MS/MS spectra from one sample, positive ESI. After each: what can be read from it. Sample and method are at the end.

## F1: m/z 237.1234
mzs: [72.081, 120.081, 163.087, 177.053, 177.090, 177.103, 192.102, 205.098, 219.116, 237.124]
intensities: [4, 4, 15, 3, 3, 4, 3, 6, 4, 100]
annotation: ["C4H10N+", "C8H10N+", "C9H11N2O+ (loss of C3H6O2)", null, null, "C10H13N2O+ (loss of C2H4O2)", "C11H14NO2+ (loss of CH3NO)", "C11H13N2O2+ (loss of CH4O)", null, "C12H17N2O3+ precursor"]
Ion formula C12H17N2O3+; adduct and structure open. Confidence 0.99. Retention 3.3 min.

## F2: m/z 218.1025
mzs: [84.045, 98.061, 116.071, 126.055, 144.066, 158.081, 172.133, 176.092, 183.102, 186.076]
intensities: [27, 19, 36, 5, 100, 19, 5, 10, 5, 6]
annotation: ["C4H6NO+", "C5H8NO+", "C5H10NO2+", "C6H8NO2+ (loss of C3H8O3)", "C6H10NO3+ (loss of C3H6O2)", "C7H12NO3+ (loss of C2H4O2)", null, "C7H14NO4+ (loss of C2H2O)", null, "C8H12NO4+ (loss of CH4O)"]
C9H16NO5+; most likely C9H15NO5 as [M+H]+. No structure assigned. Confidence 0.93. Retention 3.1 min.
Structure candidates for C9H15NO5 [M+H]+, most likely first: dimethyl (2S)-2-acetamidopentanedioate, COC(=O)CCC(NC(C)=O)C(=O)OC: 0.17 | 2-(propanoylamino)hexanedioic acid, CCC(=O)NC(CCCC(=O)O)C(=O)O (in silico): 0.05 | something else: 0.78

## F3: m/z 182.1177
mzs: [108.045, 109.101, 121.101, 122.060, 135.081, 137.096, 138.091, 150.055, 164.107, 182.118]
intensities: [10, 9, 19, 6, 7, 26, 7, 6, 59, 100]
annotation: ["C6H6NO+ (loss of C4H10O)", "C8H13+ (loss of C2H3NO2)", "C9H13+ (loss of CH3NO2)", "C7H8NO+ (loss of C3H8O)", "C9H11O+ (loss of CH5NO)", "C9H13O+ (loss of CH3NO)", "C8H12NO+ (loss of C2H4O)", null, "C10H14NO+ (loss of H2O)", "C10H16NO2+ precursor"]
Ion formula C10H16NO2+; adduct and structure open. Confidence 1.00. Retention 3.3 min.
Structure candidates for C10H15NO2 [M+H]+, most likely first: 1,8,8-trimethyl-3-azabicyclo[3.2.1]octane-2,4-dione, CC12CCC(C(=O)NC1=O)C2(C)C: 0.10 | something else: 0.90

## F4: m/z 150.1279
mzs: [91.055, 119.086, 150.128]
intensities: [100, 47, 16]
annotation: ["C7H7+ (loss of C3H9N)", "C9H11+ (loss of CH5N)", "C10H16N+ precursor"]
Ion formula C10H16N+; adduct and structure open. Confidence 1.00. Retention 3.3 min.

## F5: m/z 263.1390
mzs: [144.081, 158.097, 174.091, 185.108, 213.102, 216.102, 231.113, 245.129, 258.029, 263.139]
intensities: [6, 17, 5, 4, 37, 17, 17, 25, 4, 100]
annotation: ["C10H10N+", "C11H12N+", "C11H12NO+ (loss of C3H7NO2)", "C12H13N2+ (loss of C2H6O3)", "C13H13N2O+ (loss of CH6O2)", "C13H14NO2+ (loss of CH5NO)", "C13H15N2O2+ (loss of CH4O)", "C14H17N2O2+ (loss of H2O)", null, "C14H19N2O3+ precursor"]
Ion formula C14H19N2O3+; adduct and structure open. Confidence 1.00. Retention 3.0 min.

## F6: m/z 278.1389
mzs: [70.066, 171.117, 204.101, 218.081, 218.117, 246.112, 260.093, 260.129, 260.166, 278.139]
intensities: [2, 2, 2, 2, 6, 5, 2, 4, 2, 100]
annotation: ["C4H8N+", "C13H15+", null, null, "C13H16NO2+ (loss of C2H4O2)", "C14H16NO3+ (loss of CH4O)", null, "C15H18NO3+ (loss of H2O)", null, "C15H20NO4+ precursor"]
Ion formula C15H20NO4+; adduct and structure open. Confidence 0.99. Retention 3.0 min.

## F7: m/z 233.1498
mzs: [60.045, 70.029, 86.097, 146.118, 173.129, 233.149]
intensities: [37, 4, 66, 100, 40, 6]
annotation: ["C2H6NO+", "C3H4NO+", "C5H12N+", "C7H16NO2+ (loss of C3H5NO2)", "C8H17N2O2+ (loss of C2H4O2)", "C10H21N2O4+ precursor"]
C10H21N2O4+; most likely C10H20N2O4 as [M+H]+. No structure assigned. Class: Carboxylic acids and derivatives. Confidence 0.99. Retention 3.3 min.
Structure candidates for C10H20N2O4 [M+H]+, most likely first: CCC(C)C(NC(=O)C(N)CO)C(=O)OC (in silico): 0.12 | something else: 0.88

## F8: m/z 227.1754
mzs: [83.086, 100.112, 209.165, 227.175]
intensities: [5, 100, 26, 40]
annotation: ["C6H11+", "C6H14N+", "C12H21N2O+ (loss of H2O)", "C12H23N2O2+ precursor"]
Ion formula C12H23N2O2+; adduct and structure open. Confidence 1.00. Retention 3.0 min.

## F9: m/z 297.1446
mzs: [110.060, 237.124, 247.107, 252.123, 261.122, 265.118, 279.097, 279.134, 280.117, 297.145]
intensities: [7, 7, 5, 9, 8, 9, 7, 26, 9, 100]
annotation: ["C6H8NO+", "C12H17N2O3+ (loss of C2H4O2)", "C13H15N2O3+ (loss of CH6O2)", "C13H18NO4+ (loss of CH3NO)", null, null, null, "C14H19N2O4+ (loss of H2O)", null, "C14H21N2O5+ precursor"]
Ion formula C14H21N2O5+; adduct and structure open. Confidence 0.99. Retention 3.0 min.

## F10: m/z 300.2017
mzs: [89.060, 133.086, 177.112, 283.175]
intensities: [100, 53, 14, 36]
annotation: ["C4H9O2+ from *CCOCCO", "C6H13O3+ from *CCOCCOCCO", null, "C12H27O7+ (loss of NH3)"]
C12H26O7, seen as [M+NH4]+; assigned to Hexaethylene glycol, OCCOCCOCCOCCOCCOCCO. Confidence 0.95. Retention 3.0 min.
Structure candidates for C12H26O7 [M+NH4]+, most likely first: Hexaethylene glycol, OCCOCCOCCOCCOCCOCCO: 0.95 | something else: 0.05

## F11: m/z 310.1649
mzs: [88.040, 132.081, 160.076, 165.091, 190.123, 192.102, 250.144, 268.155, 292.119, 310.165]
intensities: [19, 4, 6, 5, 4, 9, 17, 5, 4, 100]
annotation: ["C3H6NO2+", "C9H10N+", "C10H10NO+", "C10H13O2+", "C12H16NO+", "C11H14NO2+", "C14H20NO3+ (loss of C2H4O2)", "C14H22NO4+ (loss of C2H2O)", null, "C16H24NO5+ precursor"]
Ion formula C16H24NO5+; adduct and structure open. Confidence 1.00. Retention 3.3 min.

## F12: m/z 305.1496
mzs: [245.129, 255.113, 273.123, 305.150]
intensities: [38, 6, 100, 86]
annotation: ["C14H17N2O2+ (loss of C2H4O2)", "C15H15N2O2+ (loss of CH6O2)", "C15H17N2O3+ (loss of CH4O)", "C16H21N2O4+ precursor"]
C16H21N2O4+; most likely C16H20N2O4 as [M+H]+. No structure assigned. Confidence 0.94. Retention 3.4 min.
Structure candidates for C16H20N2O4 [M+H]+, most likely first: Tomaymycin, CC=C1CC2C(OC)Nc3cc(O)c(OC)cc3C(=O)N2C1: 0.22 | something else: 0.78

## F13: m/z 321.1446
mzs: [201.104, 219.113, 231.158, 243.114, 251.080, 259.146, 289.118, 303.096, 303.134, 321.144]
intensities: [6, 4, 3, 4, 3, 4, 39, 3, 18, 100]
annotation: ["C12H13N2O+", "C12H15N2O2+", null, "C14H15N2O2+ (loss of C2H6O3)", null, "C15H19N2O2+ (loss of CH2O3)", "C15H17N2O4+ (loss of CH4O)", null, null, "C16H21N2O5+ precursor"]
Ion formula C16H21N2O5+; adduct and structure open. Confidence 0.96. Retention 3.0 min.

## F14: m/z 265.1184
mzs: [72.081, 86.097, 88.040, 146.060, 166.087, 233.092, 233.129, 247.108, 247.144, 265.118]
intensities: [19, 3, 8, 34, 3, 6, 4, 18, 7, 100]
annotation: ["C4H10N+", "C5H12N+", "C3H6NO2+", "C9H8NO+", "C9H12NO2+ (loss of C4H5NO2)", "C12H13N2O3+ (loss of CH4O)", null, "C13H15N2O3+ (loss of H2O)", null, "C13H17N2O4+ precursor"]
Ion formula C13H17N2O4+; adduct and structure open. Confidence 0.99. Retention 3.4 min.

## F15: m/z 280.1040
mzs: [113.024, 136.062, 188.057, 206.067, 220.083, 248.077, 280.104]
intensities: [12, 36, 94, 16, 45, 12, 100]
annotation: ["C5H5O3+", "C5H6N5+", "C8H6N5O+ (loss of C3H8O3)", "C8H8N5O2+ (loss of C3H6O2)", "C9H10N5O2+ (loss of C2H4O2)", null, "C11H14N5O4+ precursor"]
C11H14N5O4+; most likely C11H13N5O4 as [M+H]+. No structure assigned. Confidence 0.97. Retention 3.4 min.
Structure candidates for C11H13N5O4 [M+H]+, most likely first: COC(=O)CC(Nc1ncnc2nc[nH]c12)C(=O)OC (in silico): 0.17 | something else: 0.83

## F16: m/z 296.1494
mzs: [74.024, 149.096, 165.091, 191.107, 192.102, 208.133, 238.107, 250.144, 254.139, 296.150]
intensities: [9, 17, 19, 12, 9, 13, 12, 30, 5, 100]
annotation: ["C2H4NO2+", "C10H13O+", "C10H13O2+", "C12H15O2+", "C11H14NO2+", "C12H18NO2+ (loss of C3H4O3)", "C12H16NO4+ (loss of C3H6O)", "C14H20NO3+ (loss of CH2O2)", "C13H20NO4+ (loss of C2H2O)", "C15H22NO5+ precursor"]
C15H22NO5+; most likely C15H21NO5 as [M+H]+. No structure assigned. Confidence 0.88. Retention 3.3 min.

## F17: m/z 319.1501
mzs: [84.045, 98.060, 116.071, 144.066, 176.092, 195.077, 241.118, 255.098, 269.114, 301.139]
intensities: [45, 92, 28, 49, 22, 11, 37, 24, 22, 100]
annotation: ["C4H6NO+", "C5H8NO+", "C5H10NO2+", "C6H10NO3+", "C7H14NO4+", null, "C11H17N2O4+ (loss of C2H6O3)", "C11H15N2O5+ (loss of C2H8O2)", "C12H17N2O5+ (loss of CH6O2)", "C13H21N2O6+ (loss of H2O)"]
C13H23N2O7+; most likely C13H22N2O7 as [M+H]+. No structure assigned. Confidence 0.99. Retention 3.2 min.
Structure candidates for C13H22N2O7 [M+H]+, most likely first: COC(=O)CCC(N)C(=O)NC(CCC(=O)OC)C(=O)OC: 0.27 | COC(=O)CCC(NC(=O)CCC(N)C(=O)OC)C(=O)OC: 0.06 | something else: 0.67

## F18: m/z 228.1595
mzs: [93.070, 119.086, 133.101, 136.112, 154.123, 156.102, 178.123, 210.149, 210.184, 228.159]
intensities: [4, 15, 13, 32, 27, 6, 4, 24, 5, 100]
annotation: ["C7H9+", "C9H11+", "C10H13+ (loss of C2H9NO3)", "C9H14N+ (loss of C3H8O3)", "C9H16NO+ (loss of C3H6O2)", "C8H14NO2+ (loss of C4H8O)", "C11H16NO+ (loss of CH6O2)", "C12H20NO2+ (loss of H2O)", null, "C12H22NO3+ precursor"]
C12H22NO3+; most likely C12H21NO3 as [M+H]+. No structure assigned. Confidence 0.95. Retention 3.1 min.

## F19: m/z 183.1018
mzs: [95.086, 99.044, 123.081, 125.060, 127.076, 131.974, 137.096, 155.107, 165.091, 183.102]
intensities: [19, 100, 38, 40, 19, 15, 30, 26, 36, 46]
annotation: ["C7H11+ (loss of C3H4O3)", "C5H7O2+ (loss of C5H8O)", "C8H11O+ (loss of C2H4O2)", "C7H9O2+ (loss of C3H6O)", "C7H11O2+ (loss of C3H4O)", null, "C9H13O+ (loss of CH2O2)", "C9H15O2+ (loss of CO)", "C10H13O2+ (loss of H2O)", "C10H15O3+ precursor"]
C10H15O3+; most likely C10H14O3 as [M+H]+. No structure assigned. Confidence 0.84. Retention 3.1 min.

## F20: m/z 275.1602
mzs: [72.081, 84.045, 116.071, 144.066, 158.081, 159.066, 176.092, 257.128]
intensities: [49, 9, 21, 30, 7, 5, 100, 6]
annotation: ["C4H10N+", "C4H6NO+", "C5H10NO2+", "C6H10NO3+", "C7H12NO3+", "C7H11O4+", "C7H14NO4+ (loss of C5H9NO)", null]
C12H23N2O5+; most likely C12H22N2O5 as [M+H]+. No structure assigned. Confidence 1.00. Retention 3.0 min.

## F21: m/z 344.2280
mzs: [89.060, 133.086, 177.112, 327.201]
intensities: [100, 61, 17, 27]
annotation: ["C4H9O2+ from *CCOCCO", "C6H13O3+ from *CCOCCOCCO", "C8H17O4+ from *CCOCCOCCOCCO", "C14H31O8+ (loss of NH3)"]
C14H30O8, seen as [M+NH4]+; assigned to heptaethylene glycol, OCCOCCOCCOCCOCCOCCOCCO. Class: Organooxygen compounds. Confidence 0.96. Retention 3.4 min.
Structure candidates for C14H30O8 [M+NH4]+, most likely first: heptaethylene glycol, OCCOCCOCCOCCOCCOCCOCCO: 0.96 | something else: 0.04

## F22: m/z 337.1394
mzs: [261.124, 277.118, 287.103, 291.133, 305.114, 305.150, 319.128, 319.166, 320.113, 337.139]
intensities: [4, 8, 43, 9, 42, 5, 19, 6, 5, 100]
annotation: ["C14H17N2O3+ (loss of C2H4O3)", null, "C15H15N2O4+ (loss of CH6O2)", null, "C15H17N2O5+ (loss of CH4O)", null, null, null, null, "C16H21N2O6+ precursor"]
Ion formula C16H21N2O6+; adduct and structure open. Confidence 0.95. Retention 3.4 min.

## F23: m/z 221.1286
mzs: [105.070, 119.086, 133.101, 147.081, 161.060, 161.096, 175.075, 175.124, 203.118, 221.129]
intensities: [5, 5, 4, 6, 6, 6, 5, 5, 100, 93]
annotation: ["C8H9+", "C9H11+", "C10H13+ (loss of C2H4N2O2)", "C10H11O+ (loss of C2H6N2O)", "C10H9O2+ (loss of C2H8N2)", "C11H13O+ (loss of CH4N2O)", "C11H11O2+ (loss of CH6N2)", "C11H15N2+ (loss of CH2O2)", "C12H15N2O+ (loss of H2O)", "C12H17N2O2+ precursor"]
C12H17N2O2+; most likely C12H16N2O2 as [M+H]+. No structure assigned. Confidence 0.76. Retention 3.2 min.

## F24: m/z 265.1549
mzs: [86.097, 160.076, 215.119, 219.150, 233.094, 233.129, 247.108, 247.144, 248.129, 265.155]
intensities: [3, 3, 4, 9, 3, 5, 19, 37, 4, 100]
annotation: ["C5H12N+", "C10H10NO+", "C13H15N2O+ (loss of CH6O2)", "C13H19N2O+ (loss of CH2O2)", null, "C13H17N2O2+ (loss of CH4O)", null, "C14H19N2O2+ (loss of H2O)", "C14H18NO3+ (loss of NH3)", "C14H21N2O3+ precursor"]
Ion formula C14H21N2O3+; adduct and structure open. Confidence 1.00. Retention 3.2 min.

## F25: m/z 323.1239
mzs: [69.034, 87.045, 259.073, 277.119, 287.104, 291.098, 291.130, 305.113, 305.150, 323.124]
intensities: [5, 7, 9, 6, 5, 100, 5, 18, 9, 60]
annotation: ["C4H5O+", "C4H7O2+", "C13H11N2O4+ (loss of C2H8O2)", "C14H17N2O4+ (loss of CH2O2)", "C15H15N2O4+ (loss of 2 H2O)", "C14H15N2O5+ (loss of CH4O)", null, null, null, "C15H19N2O6+ precursor"]
Ion formula C15H19N2O6+; adduct and structure open. Confidence 0.99. Retention 2.9 min.

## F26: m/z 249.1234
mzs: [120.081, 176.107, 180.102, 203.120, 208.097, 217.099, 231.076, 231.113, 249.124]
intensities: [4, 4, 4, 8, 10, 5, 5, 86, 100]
annotation: ["C8H10N+", "C11H14NO+ (loss of C2H3NO2)", "C10H14NO2+ (loss of C3H3NO)", null, "C11H14NO3+ (loss of C2H3N)", null, null, "C13H15N2O2+ (loss of H2O)", "C13H17N2O3+ precursor"]
Ion formula C13H17N2O3+; adduct and structure open. Confidence 1.00. Retention 3.1 min.

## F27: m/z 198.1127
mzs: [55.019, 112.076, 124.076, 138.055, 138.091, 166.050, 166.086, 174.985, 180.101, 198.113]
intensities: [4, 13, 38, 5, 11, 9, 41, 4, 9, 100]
annotation: ["C3H3O+", "C6H10NO+ (loss of C4H6O2)", "C7H10NO+ (loss of C3H6O2)", "C7H8NO2+ (loss of C3H8O)", "C8H12NO+ (loss of C2H4O2)", null, "C9H12NO2+ (loss of CH4O)", null, null, "C10H16NO3+ precursor"]
Ion formula C10H16NO3+; adduct and structure open. Confidence 1.00. Retention 3.1 min.

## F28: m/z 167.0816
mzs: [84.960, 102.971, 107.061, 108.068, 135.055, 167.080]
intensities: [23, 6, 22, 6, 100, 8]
annotation: [null, null, "C6H7N2+ (loss of C2H4O2)", null, "C7H7N2O+ (loss of CH4O)", "C8H11N2O2+ precursor"]
C8H11N2O2+; most likely C8H10N2O2 as [M+H]+. No structure assigned. Confidence 0.98. Retention 3.3 min.

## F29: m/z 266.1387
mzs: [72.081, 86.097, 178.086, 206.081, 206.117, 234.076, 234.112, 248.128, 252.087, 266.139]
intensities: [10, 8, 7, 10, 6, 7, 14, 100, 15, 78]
annotation: ["C4H10N+", "C5H12N+", "C10H12NO2+ (loss of C4H8O2)", null, "C12H16NO2+ (loss of C2H4O2)", null, "C13H16NO3+ (loss of CH4O)", "C14H18NO3+ (loss of H2O)", null, "C14H20NO4+ precursor"]
Ion formula C14H20NO4+; adduct and structure open. Confidence 1.00. Retention 3.4 min.

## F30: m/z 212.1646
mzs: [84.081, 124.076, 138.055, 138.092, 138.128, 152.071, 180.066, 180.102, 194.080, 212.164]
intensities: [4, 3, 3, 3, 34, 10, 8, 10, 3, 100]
annotation: ["C5H10N+", "C7H10NO+ (loss of C5H12O)", null, "C8H12NO+ (loss of C4H10O)", "C9H16N+ (loss of C3H6O2)", null, null, null, null, "C12H22NO2+ precursor"]
Ion formula C12H22NO2+; adduct and structure open. Confidence 1.00. Retention 3.2 min.

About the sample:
Source given for the study: dissolved organic matter
Mass spectrometer: Q Exactive Plus
Preparation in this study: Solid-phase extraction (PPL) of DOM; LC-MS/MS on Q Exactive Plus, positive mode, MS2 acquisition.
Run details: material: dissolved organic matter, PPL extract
Study: NIOZ data for DOM interlaboratory study
Accession: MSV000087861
